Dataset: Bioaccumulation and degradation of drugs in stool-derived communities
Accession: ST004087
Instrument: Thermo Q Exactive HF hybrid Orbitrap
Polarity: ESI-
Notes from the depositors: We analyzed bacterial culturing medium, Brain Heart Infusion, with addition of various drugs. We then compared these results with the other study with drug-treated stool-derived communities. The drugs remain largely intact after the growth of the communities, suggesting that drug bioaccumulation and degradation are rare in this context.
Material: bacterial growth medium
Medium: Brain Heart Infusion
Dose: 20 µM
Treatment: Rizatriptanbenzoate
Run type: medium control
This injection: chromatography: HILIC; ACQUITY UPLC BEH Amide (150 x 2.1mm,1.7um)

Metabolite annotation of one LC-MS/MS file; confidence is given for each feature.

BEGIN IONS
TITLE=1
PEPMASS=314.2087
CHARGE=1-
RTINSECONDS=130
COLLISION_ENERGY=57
314.2088 100 precursor
130.0866 31 C6H12NO2- (loss of C9H16N2O2)
88.0397 18 C3H6NO2-
183.1118 6 C9H15N2O2- (loss of C6H13NO2)
270.2189 5 C14H28N3O2- (loss of CO2)
87.0553 5 C3H7N2O-
199.1804 4 C11H23N2O- (loss of C4H5NO3)
293.1070 4
178.0249 4
88.0445 3
122.9422 3
END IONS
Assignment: Likely formula C15H29N3O4 ([M-H]-, ion C15H28N3O4-). Estimated probability 0.96.
Possible structures for C15H29N3O4 [M-H]- (probability): 0.20 Ala-Leu-Leu, CC(C)CC(NC(=O)C(CC(C)C)NC(=O)C(C)N)C(=O)O; 0.07 Ala-Ile-Ile, CCC(C)C(NC(=O)C(NC(=O)C(C)N)C(C)CC)C(=O)O; 0.07 Ala-Leu-Ile, CCC(C)C(NC(=O)C(CC(C)C)NC(=O)C(C)N)C(=O)O; 0.06 Ala-Ile-Leu, CCC(C)C(NC(=O)C(C)N)C(=O)NC(CC(C)C)C(=O)O; 0.60 other

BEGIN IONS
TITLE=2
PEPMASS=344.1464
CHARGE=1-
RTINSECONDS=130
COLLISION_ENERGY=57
344.1468 100 precursor
239.1029 43 C11H15N2O4- (loss of C3H7NO3)
314.1349 39 C13H20N3O6- (loss of CH2O)
129.0544 20 C6H9O3-
160.8219 17
193.0127 17
166.1034 17
67.0257 15
92.0864 15
END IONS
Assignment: The ion is C14H22N3O7-. Another ion of the same compound would help confirm this. Estimated probability 0.97.

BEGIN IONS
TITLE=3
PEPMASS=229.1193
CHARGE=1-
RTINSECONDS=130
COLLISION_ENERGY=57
229.1197 100 precursor
116.0496 84 C8H6N- (loss of C2H11NO4)
100.0396 56 C4H6NO2- (loss of C6H11NO2)
185.1078 44
185.1653 41
142.0655 37
74.0240 37 C2H4NO2- (loss of C8H13NO2)
116.0707 30 C5H10NO2- (loss of C5H7NO2)
92.0497 26 C6H6N- (loss of C4H11NO4)
128.1075 26 C7H14NO- (loss of C3H3NO3)
130.0867 21 C6H12NO2- (loss of C4H5NO2)
183.0925 20
72.0082 11 C2H2NO2- (loss of C8H15NO2)
172.0979 11 C8H14NO3- (loss of C2H3NO)
END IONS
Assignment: Likely formula C10H18N2O4 ([M-H]-, ion C10H17N2O4-). Estimated probability 0.90.

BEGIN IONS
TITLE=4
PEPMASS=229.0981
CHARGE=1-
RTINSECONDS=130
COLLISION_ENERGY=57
229.0975 100 precursor
116.0498 55 C8H6N- (loss of C5H7NO2)
185.1656 52
100.0395 48 C4H6NO2- (loss of C9H7N)
185.1078 37 C12H13N2- (loss of CO2)
130.0866 33
74.0237 32 C2H4NO2- (loss of C11H9N)
142.0654 30 C10H8N- (loss of C3H5NO2)
116.0706 26
92.0498 21 C6H6N- (loss of C7H7NO2)
128.1072 16
172.0974 10
156.0817 8 C11H10N- (loss of C2H3NO2)
72.0081 6 C2H2NO2- (loss of C11H11N)
END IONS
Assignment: The ion is C13H13N2O2-. Estimated probability 1.00.

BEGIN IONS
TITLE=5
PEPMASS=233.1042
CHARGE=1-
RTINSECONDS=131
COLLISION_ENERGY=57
233.1042 100 precursor
153.0663 70 C7H9N2O2- (loss of C4H4N2)
125.0348 18 C5H5N2O2- (loss of C6H8N2)
67.0292 18 C3H3N2- (loss of C8H10N2O2)
165.0663 11 C8H9N2O2- (loss of C3H4N2)
167.0451 8
151.0506 6 C7H7N2O2- (loss of C4H6N2)
81.0448 5 C4H5N2- (loss of C7H8N2O2)
97.0398 4 C4H5N2O- (loss of C7H8N2O)
190.0978 3 C10H12N3O- (loss of HNCO)
84.0084 3 C3H2NO2- (loss of C8H11N3)
124.0399 3 C6H6NO2- (loss of C5H7N3)
67.9640 2
130.9270 2
END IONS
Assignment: Tentative: Cyclo(his-pro) (C11H14N4O2, [M-H]-), O=C1NC(Cc2cnc[nH]2)C(=O)N2CCCC12, or a close isomer.

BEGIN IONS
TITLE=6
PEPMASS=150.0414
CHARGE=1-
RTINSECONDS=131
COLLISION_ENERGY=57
133.0148 100
150.0414 53 precursor
66.0088 28
126.0301 21
107.0354 9 C4H3N4- (loss of HNCO)
108.0194 6 C4H2N3O- (loss of CH2N2)
78.0086 2 C3N3- (loss of C2H4N2O)
133.0465 2
132.9902 2
END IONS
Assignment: Neutral formula C5H5N5O ([M-H]-); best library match guanine, SMILES Nc1nc2nc[nH]c2c(=O)[nH]1.

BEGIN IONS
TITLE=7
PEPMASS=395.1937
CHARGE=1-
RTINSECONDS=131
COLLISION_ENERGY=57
395.1939 100 precursor
227.1405 24
124.0396 12 C6H6NO2-
130.0867 11 C6H12NO2-
197.1291 8 C10H17N2O2- (loss of C8H10N2O4)
127.0506 7 C5H7N2O2-
183.1509 7
167.0451 6 C7H7N2O3-
82.0288 5 C4H4NO-
264.0996 4
353.8063 4
199.0229 3
235.0501 3
END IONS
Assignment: The ion is C18H27N4O6-. Likely class: Polypeptides. Estimated probability 1.00.

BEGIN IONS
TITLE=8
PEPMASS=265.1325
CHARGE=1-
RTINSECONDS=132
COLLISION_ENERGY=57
229.1556 100 C11H21N2O3- (loss of HCl)
185.1655 18 C10H21N2O- (loss of CHClO2)
130.0866 9 C6H12NO2- (loss of C5H10ClNO)
116.0710 7 C5H10NO2- (loss of C6H12ClNO)
229.1285 3
229.1822 3
END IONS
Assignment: Likely formula C11H22N2O3 ([M+Cl]-, ion C11H22ClN2O3-). Estimated probability 0.97.
Possible structures for C11H22N2O3 [M+Cl]- (probability): 0.27 Valylleucine, CC(C)CC(NC(=O)C(N)C(C)C)C(=O)O; 0.14 ValylIsoleucine, CCC(C)C(NC(=O)C(N)C(C)C)C(=O)O; 0.04 Leucylvaline, CC(C)CC(N)C(=O)NC(C(=O)O)C(C)C; 0.55 other

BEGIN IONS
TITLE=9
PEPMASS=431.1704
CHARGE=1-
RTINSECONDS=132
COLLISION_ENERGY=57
395.1935 100 C18H27N4O6- (loss of HCl)
227.1403 17
347.8007 14
353.0122 13
221.2311 11
END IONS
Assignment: Likely formula C18H28N4O6 ([M+Cl]-, ion C18H28ClN4O6-). Likely class: Polypeptides. Another ion of the same compound would help confirm this. Estimated probability 0.93.

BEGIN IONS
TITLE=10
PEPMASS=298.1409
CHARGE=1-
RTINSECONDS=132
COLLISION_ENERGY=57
298.1410 100 precursor
254.1512 14 C12H20N3O3- (loss of CO2)
130.0866 11 C6H12NO2- (loss of C7H8N2O3)
74.0238 10 C2H4NO2-
223.1088 10 C11H15N2O3- (loss of C2H5NO2)
167.0456 10 C7H7N2O3- (loss of C6H13NO2)
143.1183 10 C7H15N2O- (loss of C6H5NO4)
116.0709 9 C5H10NO2- (loss of C8H10N2O3)
82.0289 8 C4H4NO-
141.0663 8 C6H9N2O2- (loss of C7H11NO3)
127.0505 5 C5H7N2O2- (loss of C8H13NO3)
70.0290 5 C3H4NO-
124.0395 4 C6H6NO2- (loss of C7H14N2O3)
181.0614 4 C8H9N2O3- (loss of C5H11NO2)
END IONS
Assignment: The ion is C13H20N3O5-. Estimated probability 0.93.

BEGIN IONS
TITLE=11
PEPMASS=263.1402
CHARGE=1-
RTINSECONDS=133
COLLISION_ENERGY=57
263.1404 100 precursor
115.0869 37 C5H11N2O- (loss of C9H8O2)
147.0444 10 C9H7O2- (loss of C5H12N2O)
164.0708 6 C9H10NO2- (loss of C5H9NO)
219.1497 3 C13H19N2O- (loss of CO2)
91.0544 3 C7H7- (loss of C7H12N2O3)
225.9794 1
56.0347 1
END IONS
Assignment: C14H20N2O3, seen as [M-H]-. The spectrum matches Valylphenylalanine, CC(C)C(N)C(=O)NC(Cc1ccccc1)C(=O)O (MSI level 2).

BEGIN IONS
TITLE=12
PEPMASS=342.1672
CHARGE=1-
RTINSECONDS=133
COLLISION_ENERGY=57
298.1410 100 C13H20N3O5- (loss of C2H4O)
342.1675 54 precursor
74.0239 38 C2H4NO2-
127.0507 23 C5H7N2O2-
223.1084 20 C11H15N2O3- (loss of C4H9NO3)
141.0665 16 C6H9N2O2-
82.0290 14 C4H4NO-
180.1018 11 C10H14NO2- (loss of C5H10N2O4)
241.1189 10 C11H17N2O4- (loss of C4H7NO2)
153.1027 8 C8H13N2O- (loss of C7H11NO5)
179.1182 7 C10H15N2O- (loss of C5H9NO5)
109.0395 6 C5H5N2O-
298.1794 6
254.1525 6
END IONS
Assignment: Likely formula C15H25N3O6 ([M-H]-, ion C15H24N3O6-). Estimated probability 0.99.
Possible structures for C15H25N3O6 [M-H]- (probability): 0.06 CC(C)CC(NC(=O)C1CCC(=O)N1)C(=O)NC(C(=O)O)C(C)O (in silico); 0.05 CCC(C)C(NC(=O)C1CCC(=O)N1)C(=O)NC(C(=O)O)C(C)O (in silico); 0.89 other

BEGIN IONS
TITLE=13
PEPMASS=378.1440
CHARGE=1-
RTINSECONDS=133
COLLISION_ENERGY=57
342.1659 100 C15H24N3O6- (loss of HCl)
298.1397 35
74.0235 13 C2H4NO2-
127.0504 12 C5H7N2O2-
141.0658 12 C6H9N2O2-
236.1416 10 C11H23ClNO2- (loss of C4H2N2O4)
229.9547 10
END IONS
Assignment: Likely formula C15H25N3O6 ([M+Cl]-, ion C15H25ClN3O6-). Another ion of the same compound would help confirm this. Estimated probability 0.92.

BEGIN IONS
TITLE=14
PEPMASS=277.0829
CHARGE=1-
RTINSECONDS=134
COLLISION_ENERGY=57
277.0832 100 precursor
162.0556 38 C9H8NO2- (loss of C4H5NO3)
233.0930 17 C12H13N2O3- (loss of CO2)
119.0492 16 C8H7O- (loss of C5H6N2O4)
70.0289 14 C3H4NO-
127.0506 12 C5H7N2O2- (loss of C8H6O3)
98.0239 6 C4H4NO2- (loss of C9H9NO3)
171.0406 3 C6H7N2O4- (loss of C7H6O)
144.0452 3 C9H6NO- (loss of C4H7NO4)
109.0400 3 C5H5N2O- (loss of C8H8O4)
125.0347 3 C5H5N2O2- (loss of C8H8O3)
247.0748 3
113.0351 3 C4H5N2O2- (loss of C9H8O3)
126.0425 3
END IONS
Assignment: Likely formula C13H14N2O5 ([M-H]-, ion C13H13N2O5-). Likely class: Carboxylic acids and derivatives. Estimated probability 0.91.
Possible structures for C13H14N2O5 [M-H]- (probability): 0.18 O=C(O)CC1NC(=O)C(Cc2ccc(O)cc2)NC1=O (in silico); 0.82 other

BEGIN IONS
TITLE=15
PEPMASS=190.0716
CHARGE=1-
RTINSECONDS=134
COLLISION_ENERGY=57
72.0082 100 C2H2NO2- (loss of C5H10O3)
114.0554 42 C5H8NO2- (loss of C2H4O3)
128.0344 39 C5H6NO3- (loss of C2H6O2)
55.0180 20 C3H3O- (loss of C4H9NO4)
100.0396 20 C4H6NO2- (loss of C3H6O3)
158.0458 13 C6H8NO4- (loss of CH4O)
190.0713 12 precursor
73.0285 10 C3H5O2- (loss of C4H7NO3)
68.0496 10 C4H6N- (loss of C3H6O5)
87.0445 9 C4H7O2- (loss of C3H5NO3)
71.0129 8 C3H3O2- (loss of C4H9NO3)
126.0188 5 C5H4NO3- (loss of C2H8O2)
96.0446 5 C5H6NO- (loss of C2H6O4)
77.0581 3
END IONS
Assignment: Likely formula C7H13NO5 ([M-H]-, ion C7H12NO5-). Likely class: Carboxylic acids and derivatives. Estimated probability 0.99.
Possible structures for C7H13NO5 [M-H]- (probability): 0.07 COC(=O)C(C)NC(CO)C(=O)O (in silico); 0.03 COC(=O)C(CO)NC(C)C(=O)O (in silico); 0.90 other

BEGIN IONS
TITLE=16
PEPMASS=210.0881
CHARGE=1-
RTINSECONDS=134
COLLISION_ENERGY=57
210.0881 100 precursor
97.0399 67 C4H5N2O- (loss of C5H7NO2)
166.0979 23 C8H12N3O- (loss of CO2)
149.0708 6 C8H9N2O- (loss of CH3NO2)
129.8663 3
189.9901 3
57.9529 3
104.9201 2
END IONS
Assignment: Likely formula C9H13N3O3 ([M-H]-, ion C9H12N3O3-). Estimated probability 0.98.

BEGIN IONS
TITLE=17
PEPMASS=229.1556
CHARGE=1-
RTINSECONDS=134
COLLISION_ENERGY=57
229.1556 100 precursor
116.0709 17 C5H10NO2- (loss of C6H11NO)
185.1654 16 C10H21N2O- (loss of CO2)
130.0870 1 C6H12NO2- (loss of C5H9NO)
186.9888 1
90.8725 1
END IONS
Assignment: Likely formula C11H22N2O3 ([M-H]-, ion C11H21N2O3-). Estimated probability 1.00.
Possible structures for C11H22N2O3 [M-H]- (probability): 0.27 Leucylvaline, CC(C)CC(N)C(=O)NC(C(=O)O)C(C)C; 0.12 H-Ile-Val-OH, CCC(C)C(N)C(=O)NC(C(=O)O)C(C)C; 0.61 other

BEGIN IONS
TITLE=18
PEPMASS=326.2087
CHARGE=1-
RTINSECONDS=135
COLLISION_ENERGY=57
114.0552 100 C5H8NO2-
326.2088 45 precursor
211.1453 15 C11H19N2O2- (loss of C5H9NO2)
183.1494 7 C10H19N2O- (loss of C6H9NO3)
181.1340 4 C10H17N2O- (loss of C6H11NO3)
282.2197 3
288.1232 3
114.0800 2
END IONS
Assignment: Likely formula C16H29N3O4 ([M-H]-, ion C16H28N3O4-). Estimated probability 0.99.

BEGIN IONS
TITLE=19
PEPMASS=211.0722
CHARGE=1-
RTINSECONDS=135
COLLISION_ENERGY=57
211.0721 100 precursor
167.0819 86 C8H11N2O2- (loss of CO2)
80.9642 15
167.0601 6
154.9457 5
138.0554 4 C7H8NO2- (loss of C2H3NO2)
174.9525 4
167.0462 3
END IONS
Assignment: Likely formula C9H12N2O4 ([M-H]-, ion C9H11N2O4-). Estimated probability 0.97.

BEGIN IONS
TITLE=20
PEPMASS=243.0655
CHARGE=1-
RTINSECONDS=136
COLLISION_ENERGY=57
207.0884 100 C9H11N4O2- (loss of HCl)
127.0503 49 C5H7N2O2- (loss of C4H5ClN2)
82.0286 37 C4H4NO- (loss of C5H8ClN3O)
199.1084 34
128.0345 26
100.0398 20 C4H6NO2- (loss of C5H6ClN3)
75.0324 15
75.9898 14
202.8721 14
84.0092 14 C3H2NO2- (loss of C6H10ClN3)
182.9571 13
195.0208 13
114.0337 12
END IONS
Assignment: Likely formula C9H12N4O2 ([M+Cl]-, ion C9H12ClN4O2-). Another ion of the same compound would help confirm this. Estimated probability 0.93.

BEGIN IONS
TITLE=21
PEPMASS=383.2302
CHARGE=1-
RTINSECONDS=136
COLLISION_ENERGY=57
383.2305 100 precursor
213.1240 27 C10H17N2O3- (loss of C8H14N2O2)
169.1336 16 C9H17N2O-
129.1028 9 C6H13N2O-
169.0977 8 C8H13N2O2-
116.0708 8 C5H10NO2-
139.0869 5 C7H11N2O-
110.0606 3 C6H8NO-
141.1026 3 C7H13N2O-
242.1873 2
305.7351 2
298.1365 2 C13H20N3O5- (loss of C5H11N)
END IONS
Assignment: The ion is C18H31N4O5-. Estimated probability 0.99.

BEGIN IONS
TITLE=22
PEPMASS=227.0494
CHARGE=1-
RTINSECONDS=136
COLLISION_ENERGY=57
58.9951 100 C2H3S- (loss of C7H8N2O3)
111.0556 35 C5H7N2O- (loss of C4H4O2S)
149.0712 29 C8H9N2O- (loss of CH2O2S)
183.0591 18 C8H11N2OS- (loss of CO2)
227.0498 13 precursor
183.1132 5
95.0243 4 C4H3N2O- (loss of C5H8O2S)
82.0289 2
107.0365 2
END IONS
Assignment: Likely formula C9H12N2O3S ([M-H]-, ion C9H11N2O3S-). Estimated probability 0.98.

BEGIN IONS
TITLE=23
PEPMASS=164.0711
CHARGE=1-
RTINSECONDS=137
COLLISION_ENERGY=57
147.0445 100 C9H7O2- (loss of NH3)
164.0712 76 precursor
72.0082 35 C2H2NO2- (loss of C7H8)
91.0542 2
END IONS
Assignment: The ion is C9H10NO2-. Likely class: Carboxylic acids and derivatives. Estimated probability 1.00.

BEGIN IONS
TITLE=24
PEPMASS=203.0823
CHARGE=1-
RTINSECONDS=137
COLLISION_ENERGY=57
203.0823 100 precursor
116.0498 86 C8H6N- (loss of C3H5NO2)
74.0238 22 C2H4NO2- glycinate
142.0656 19 C10H8N- (loss of CH3NO2)
159.0922 17 C10H11N2- (loss of CO2)
72.0082 15 C2H2NO2- (loss of C9H9N)
186.0556 3 C11H8NO2- (loss of NH3)
130.0659 3 C9H8N- (loss of C2H3NO2)
116.0254 2
END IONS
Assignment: Neutral formula C11H12N2O2 ([M-H]-); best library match Tryptophan, SMILES NC(Cc1c[nH]c2ccccc12)C(=O)O.

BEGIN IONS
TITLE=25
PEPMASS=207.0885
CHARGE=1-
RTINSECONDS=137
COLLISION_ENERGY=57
127.0505 100 C5H7N2O2- (loss of C4H4N2)
207.0884 69 precursor
67.0293 27 C3H3N2- (loss of C6H8N2O2)
93.0450 13 C5H5N2- (loss of C4H6N2O2)
139.0506 10 C6H7N2O2- (loss of C3H4N2)
113.0349 8 C4H5N2O2- (loss of C5H6N2)
98.0239 7 C4H4NO2- (loss of C5H7N3)
164.0827 7 C8H10N3O- (loss of HNCO)
125.0348 5 C5H5N2O2- (loss of C4H6N2)
83.0241 3
124.0279 3
126.0427 3
127.0267 2
97.0396 2
END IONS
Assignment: Likely formula C9H12N4O2 ([M-H]-, ion C9H11N4O2-). Likely class: Carboxylic acids and derivatives. Estimated probability 0.99.
Possible structures for C9H12N4O2 [M-H]- (probability): 0.15 3-(1H-imidazol-5-ylmethyl)-6-methylpiperazine-2,5-dione, CC1NC(=O)C(Cc2cnc[nH]2)NC1=O (in silico); 0.85 other

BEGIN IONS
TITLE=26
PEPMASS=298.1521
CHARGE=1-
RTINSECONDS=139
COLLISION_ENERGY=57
252.1466 100 C11H18N5O2- (loss of CH2O2)
210.1243 43 C10H16N3O2- (loss of C2H4N2O2)
130.0867 41 C6H12NO2- (loss of C6H8N4O2)
129.9625 14
128.9585 11
END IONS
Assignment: The ion is C12H20N5O4-. Another ion of the same compound would help confirm this. Estimated probability 0.98.

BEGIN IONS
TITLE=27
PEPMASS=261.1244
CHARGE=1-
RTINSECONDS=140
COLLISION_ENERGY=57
261.1247 100 precursor
113.0712 32 C5H9N2O- (loss of C9H8O2)
147.0445 6 C9H7O2- (loss of C5H10N2O)
234.2393 6
101.1342 5
84.0114 5
END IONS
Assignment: Likely formula C14H18N2O3 ([M-H]-, ion C14H17N2O3-). Likely class: Carboxylic acids and derivatives. Estimated probability 0.97.
Possible structures for C14H18N2O3 [M-H]- (probability): 0.38 Prolylyphenylalanine, O=C(O)C(Cc1ccccc1)NC(=O)C1CCCN1; 0.62 other

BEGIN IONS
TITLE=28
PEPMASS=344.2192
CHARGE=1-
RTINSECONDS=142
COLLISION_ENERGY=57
300.1927 100 C14H26N3O4- (loss of C2H4O)
344.2174 47 precursor
130.0861 29 C6H12NO2-
143.1179 27 C7H15N2O-
74.0237 27 C2H4NO2-
129.1026 15 C6H13N2O-
169.0973 12 C8H13N2O2- (loss of C8H17NO3)
256.2020 12 C13H26N3O2- (loss of C3H4O3)
229.2208 11
196.8139 11
125.0244 10 C6H5O3-
65.8833 10
84.0074 10 C3H2NO2-
94.9922 9
END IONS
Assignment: Likely formula C16H31N3O5 ([M-H]-, ion C16H30N3O5-). Estimated probability 0.96.
Possible structures for C16H31N3O5 [M-H]- (probability): 0.08 Ile-Ile-Thr, CCC(C)C(N)C(=O)NC(C(=O)NC(C(=O)O)C(C)O)C(C)CC; 0.05 Ile-Leu-Thr, CCC(C)C(N)C(=O)NC(CC(C)C)C(=O)NC(C(=O)O)C(C)O; 0.05 Leu-Leu-Thr, CC(C)CC(N)C(=O)NC(CC(C)C)C(=O)NC(C(=O)O)C(C)O; 0.05 Leu-Ile-Thr, CCC(C)C(NC(=O)C(N)CC(C)C)C(=O)NC(C(=O)O)C(C)O; 0.77 other

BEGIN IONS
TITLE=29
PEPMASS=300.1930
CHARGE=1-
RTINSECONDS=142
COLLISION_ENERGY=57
300.1931 100 precursor
88.0395 35 C3H6NO2-
143.1184 10 C7H15N2O- (loss of C7H11NO3)
116.0710 9 C5H10NO2- (loss of C9H16N2O2)
130.0866 8 C6H12NO2- (loss of C8H14N2O2)
74.0238 7 C2H4NO2-
256.2031 6 C13H26N3O2- (loss of CO2)
157.1337 5 C8H17N2O- (loss of C6H9NO3)
211.1456 4 C11H19N2O2- (loss of C3H7NO2)
129.1030 4 C6H13N2O- (loss of C8H13NO3)
115.0869 3 C5H11N2O- (loss of C9H15NO3)
183.1493 1 C10H19N2O- (loss of C4H7NO3)
75.0467 1
185.1651 1
END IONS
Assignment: Likely formula C14H27N3O4 ([M-H]-, ion C14H26N3O4-). Estimated probability 1.00.
Possible structures for C14H27N3O4 [M-H]- (probability): 0.09 Leu-Val-Ala, CC(C)CC(N)C(=O)NC(C(=O)NC(C)C(=O)O)C(C)C; 0.03 Ile-Val-Ala, CCC(C)C(N)C(=O)NC(C(=O)NC(C)C(=O)O)C(C)C; 0.88 other

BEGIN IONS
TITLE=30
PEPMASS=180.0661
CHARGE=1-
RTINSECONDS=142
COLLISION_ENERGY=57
119.0495 100 C8H7O- (loss of CH3NO2)
136.0761 97 C8H10NO- (loss of CO2)
180.0662 96 precursor
107.0494 45 C7H7O- (loss of C2H3NO2)
106.0415 6
134.0606 4 C8H8NO- (loss of CH2O2)
93.0336 4 C6H5O- (loss of C3H5NO2)
163.0394 3
117.0337 3
162.0557 2
END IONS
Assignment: Likely formula C9H11NO3 ([M-H]-, ion C9H10NO3-). Estimated probability 0.90.
